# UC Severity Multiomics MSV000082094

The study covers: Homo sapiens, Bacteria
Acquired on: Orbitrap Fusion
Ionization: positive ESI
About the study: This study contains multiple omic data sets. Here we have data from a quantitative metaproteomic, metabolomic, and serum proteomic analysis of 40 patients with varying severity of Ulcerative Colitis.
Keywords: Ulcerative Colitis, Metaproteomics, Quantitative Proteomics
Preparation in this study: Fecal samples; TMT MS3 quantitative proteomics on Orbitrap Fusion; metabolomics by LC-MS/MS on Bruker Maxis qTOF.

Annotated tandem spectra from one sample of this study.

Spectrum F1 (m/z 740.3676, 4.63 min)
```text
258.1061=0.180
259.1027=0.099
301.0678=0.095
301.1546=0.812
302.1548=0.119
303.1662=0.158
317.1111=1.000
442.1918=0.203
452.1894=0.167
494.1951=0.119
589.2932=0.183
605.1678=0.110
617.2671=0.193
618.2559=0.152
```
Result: No annotation.

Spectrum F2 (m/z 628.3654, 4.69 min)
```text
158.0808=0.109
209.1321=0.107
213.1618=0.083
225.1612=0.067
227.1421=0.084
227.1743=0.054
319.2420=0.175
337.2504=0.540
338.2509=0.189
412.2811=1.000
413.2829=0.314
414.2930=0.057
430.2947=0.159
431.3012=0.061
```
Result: Ion C32H54NO11+, likely [M+H]+ of C32H53NO11; structure open. Class: Steroids and steroid derivatives. (p = 0.96).
Annotated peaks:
431.3012 C23H43O7+
430.2947 C26H40NO4+
412.2811 C23H40O6+•
337.2504 C24H33O+
319.2420 C24H31+
227.1421 C16H19O+
213.1618 C16H21+
209.1321 C16H17+
158.0808 C7H12NO3+
Chance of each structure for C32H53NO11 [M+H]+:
CC(CCC(=O)NCC(=O)O)C1CCC2C3C(O)CC4CC(OC5OC(CO)C(O)C(O)C5O)CCC4(C)C3CC(O)C12C (in silico), p=18%
something else, p=82%

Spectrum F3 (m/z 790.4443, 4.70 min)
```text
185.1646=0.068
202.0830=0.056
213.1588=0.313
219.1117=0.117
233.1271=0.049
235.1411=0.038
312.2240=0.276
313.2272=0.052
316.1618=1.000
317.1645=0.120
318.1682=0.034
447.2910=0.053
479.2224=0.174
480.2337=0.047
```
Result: Ion C42H60N7O8+, likely [M+H]+ of C42H59N7O8; structure open. Class: Polypeptides. (p = 0.90).
Annotated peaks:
316.1618 C12H22N5O5+
312.2240 C11H30N5O5+
233.1271 C13H17N2O2+
219.1117 C12H15N2O2+
213.1588 C11H21N2O2+
185.1646 C10H21N2O+

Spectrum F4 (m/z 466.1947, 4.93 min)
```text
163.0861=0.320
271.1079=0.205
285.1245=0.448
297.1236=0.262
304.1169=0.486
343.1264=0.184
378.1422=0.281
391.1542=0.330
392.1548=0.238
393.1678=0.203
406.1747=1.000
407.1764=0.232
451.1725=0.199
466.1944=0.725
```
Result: Ion C25H28N3O6+, likely [M+H]+ of C25H27N3O6; structure open. Class: Tetrapyrroles and derivatives. (p = 0.96).
Annotated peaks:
466.1944 precursor
451.1725 C24H25N3O6+•
406.1747 C23H24N3O4+
393.1678 C24H25O5+
391.1542 C24H23O5+
378.1422 C21H20N3O4+
343.1264 C18H19N2O5+
304.1169 C16H18NO5+
297.1236 C17H17N2O3+
271.1079 C15H15N2O3+
163.0861 C9H11N2O+
Chance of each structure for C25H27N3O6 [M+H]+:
Uroerythrin, C=CC1=C(C)C(=O)N=C1C=c1[nH]c(=Cc2[nH]c(O)c(C)c2CCC(=O)O)c(CCC(=O)O)c1C, p=30%
C=CC1=C(C)C(=Cc2[nH]c(C=C3NC(=O)C(C)=C3CCC(=O)O)c(CCC(=O)O)c2C)NC1=O, p=30%
something else, p=40%

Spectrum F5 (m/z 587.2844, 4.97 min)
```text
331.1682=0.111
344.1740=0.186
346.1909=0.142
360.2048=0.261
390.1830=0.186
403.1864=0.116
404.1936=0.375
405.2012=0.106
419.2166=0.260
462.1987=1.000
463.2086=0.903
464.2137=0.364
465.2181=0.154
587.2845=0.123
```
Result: Ion C33H39N4O6+, likely [M+H]+ of C33H38N4O6; structure open. Class: Tetrapyrroles and derivatives. (p = 0.91).
Annotated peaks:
587.2845 precursor
463.2086 C28H31O6+
462.1987 C26H28N3O5+
419.2166 C22H31N2O6+
405.2012 C21H29N2O6+
360.2048 C23H26N3O+
346.1909 C22H24N3O+
344.1740 C22H22N3O+
331.1682 C23H23O2+
Chance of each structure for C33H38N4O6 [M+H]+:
C=CC1=C(C)C(=O)NC1=CC1=NC(=Cc2[nH]c(CC3NC(=O)C(CC)=C3C)c(C)c2CCC(=O)O)C(CCC(=O)O)=C1C (in silico), p=12%
something else, p=88%

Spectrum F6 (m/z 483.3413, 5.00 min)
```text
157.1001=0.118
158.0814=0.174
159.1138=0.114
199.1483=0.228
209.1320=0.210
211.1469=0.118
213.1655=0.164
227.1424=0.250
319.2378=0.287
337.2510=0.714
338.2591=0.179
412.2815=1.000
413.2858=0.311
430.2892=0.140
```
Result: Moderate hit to glycocholic acid, CC(CCC(=O)NCC(=O)O)C1CCC2C3C(O)CC4CC(O)CCC4(C)C3CC(O)C12C; C26H43NO6 as [M+NH4]+. The formula is firmer than the structure. (Lipids and lipid-like molecules / Steroids and steroid derivatives).
Annotated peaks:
412.2815 C26H38NO3+
338.2591 C24H34O+•
337.2510 C24H33O+
319.2378 C19H31N2O2+
227.1424 C16H19O+
211.1469 C16H19+
209.1320 C16H17+
199.1483 C15H19+
158.0814 C7H12NO3+
157.1001 C12H13+

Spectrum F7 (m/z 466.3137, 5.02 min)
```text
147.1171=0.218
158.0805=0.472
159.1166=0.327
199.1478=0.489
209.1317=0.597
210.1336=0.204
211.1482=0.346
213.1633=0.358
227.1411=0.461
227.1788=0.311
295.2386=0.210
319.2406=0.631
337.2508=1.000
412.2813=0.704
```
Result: Level 2: glycocholic acid | C26H43NO6 | [M+H]+ | CC(CCC(=O)NCC(=O)O)C1CCC2C3C(O)CC4CC(O)CCC4(C)C3CC(O)C12C.
Annotated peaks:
337.2508 C24H33O+
319.2406 C24H31+
227.1788 C17H23+
227.1411 C16H19O+
213.1633 C16H21+
211.1482 C16H19+
209.1317 C16H17+
199.1478 C15H19+
159.1166 C12H15+
158.0805 C7H12NO3+
147.1171 C11H15+

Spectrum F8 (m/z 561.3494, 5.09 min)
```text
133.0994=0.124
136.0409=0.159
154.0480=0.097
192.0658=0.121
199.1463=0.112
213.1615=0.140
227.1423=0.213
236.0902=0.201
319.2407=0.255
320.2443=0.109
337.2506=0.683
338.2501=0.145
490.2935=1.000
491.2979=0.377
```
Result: Ion C31H49N2O7+, likely [M+NH4]+ of C31H45NO7; structure open. (p = 0.93).
Annotated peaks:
490.2935 C31H40NO4+
337.2506 C24H33O+
319.2407 C24H31+
236.0902 C12H14NO4+
227.1423 C16H19O+
213.1615 C16H21+
199.1463 C15H19+
192.0658 C10H10NO3+
Chance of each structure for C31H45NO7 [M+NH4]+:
CC(CCC(=O)Nc1ccc(O)c(C(=O)O)c1)C1CCC2C3C(O)CC4CC(O)CCC4(C)C3CC(O)C12C (in silico), p=15%
something else, p=85%
